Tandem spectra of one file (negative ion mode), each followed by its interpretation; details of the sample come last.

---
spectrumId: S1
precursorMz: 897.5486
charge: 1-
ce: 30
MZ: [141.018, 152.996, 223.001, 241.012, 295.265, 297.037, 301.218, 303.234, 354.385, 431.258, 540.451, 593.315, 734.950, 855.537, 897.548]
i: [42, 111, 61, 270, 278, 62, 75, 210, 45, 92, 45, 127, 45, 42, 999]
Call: Head-group and chain ions give phosphatidylinositol: PI 19:1_20:4, C48H83O13P, [M-H]-. Chain lengths come from the fragments; sn-positions and double-bond positions are open. Elutes at 595 s.
Peak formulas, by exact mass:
  152.996 C3H6O5P-
  223.001 C6H8O7P-
  241.012 C6H10O8P-
  295.265 C19H35O2-
  301.218 C20H29O2-
  855.537 C46H80O12P-
  897.548 C48H82O13P- precursor

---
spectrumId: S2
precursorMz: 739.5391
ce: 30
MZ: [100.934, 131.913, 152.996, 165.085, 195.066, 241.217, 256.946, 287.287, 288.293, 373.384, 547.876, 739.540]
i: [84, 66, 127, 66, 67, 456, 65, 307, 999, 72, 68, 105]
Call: Unassigned. Elutes at 590 s.

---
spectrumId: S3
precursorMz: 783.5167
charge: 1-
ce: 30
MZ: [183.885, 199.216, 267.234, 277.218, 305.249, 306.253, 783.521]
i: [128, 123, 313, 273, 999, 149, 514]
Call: Likely formula C43H77O10P ([M-H]-, ion C43H76O10P-). Likely class: Glycerophospholipids. Elutes at 555 s.
Peak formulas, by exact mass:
  277.218 C18H29O2-
  305.249 C20H33O2-
  783.521 C43H76O10P- precursor

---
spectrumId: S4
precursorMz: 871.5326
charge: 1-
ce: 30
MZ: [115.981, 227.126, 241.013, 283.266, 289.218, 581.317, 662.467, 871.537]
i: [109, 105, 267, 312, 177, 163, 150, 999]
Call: Head-group and chain ions give phosphatidylinositol: PI 18:0_19:4, C46H81O13P, [M-H]-. Double-bond positions are not determined. Elutes at 578 s.
Peak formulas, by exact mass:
  241.013 C6H10O8P-
  289.218 C19H29O2-
  662.467 C39H67O6P-•
  871.537 C46H80O13P- precursor

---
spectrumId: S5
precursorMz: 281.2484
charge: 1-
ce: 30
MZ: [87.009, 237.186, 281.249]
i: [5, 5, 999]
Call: Composition C18H33O2-; not identified further. May be an in-source fragment. Elutes at 565 s.
Peak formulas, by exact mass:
  237.186 C15H25O2-
  281.249 C18H33O2- precursor

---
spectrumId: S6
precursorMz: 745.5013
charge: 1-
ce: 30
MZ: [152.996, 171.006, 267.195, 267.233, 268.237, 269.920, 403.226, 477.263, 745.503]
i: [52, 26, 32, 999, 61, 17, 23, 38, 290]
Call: Lipid: PG 17:1_17:1 (C40H75O10P, [M-H]-). Elutes at 567 s.
Peak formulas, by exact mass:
  152.996 C3H6O5P-
  267.233 C17H31O2-
  745.503 C40H74O10P- precursor

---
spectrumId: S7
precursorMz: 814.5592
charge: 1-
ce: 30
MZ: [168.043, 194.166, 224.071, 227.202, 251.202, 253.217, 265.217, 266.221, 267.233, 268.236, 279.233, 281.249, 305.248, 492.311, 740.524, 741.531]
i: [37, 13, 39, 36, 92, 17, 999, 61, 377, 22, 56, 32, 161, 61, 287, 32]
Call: phosphatidylcholine; PC 17:1_17:2; C42H78NO8P; [M+CH3COO]-. Chain lengths come from the fragments; sn-positions and double-bond positions are open. Elutes at 573 s.
Peak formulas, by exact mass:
  251.202 C16H27O2-
  265.217 C17H29O2-
  267.233 C17H31O2-
  279.233 C18H31O2-
  305.248 C20H33O2-
  492.311 C24H47NO7P-
  740.524 C41H75NO8P-

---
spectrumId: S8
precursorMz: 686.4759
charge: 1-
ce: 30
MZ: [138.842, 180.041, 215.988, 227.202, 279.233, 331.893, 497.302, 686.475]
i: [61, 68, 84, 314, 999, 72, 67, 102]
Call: [M-H]- of PE 32:2, C37H70NO8P. Elutes at 575 s.
Peak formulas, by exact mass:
  227.202 C14H27O2-
  279.233 C18H31O2-
  686.475 C37H69NO8P- precursor

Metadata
Organism: Caenorhabditis elegans
MS platform: Thermo Orbitrap ID-X Tribrid
Material: whole worms (day 1 adults)
Time: day 1 adult
Medium: NGM plates with OP50, 51 mM NaCl
Method: negative mode lipidomics, C18
Genotype: osm-8(dr170) mutant
Sample: sample source: C.Elegans tissue
Study: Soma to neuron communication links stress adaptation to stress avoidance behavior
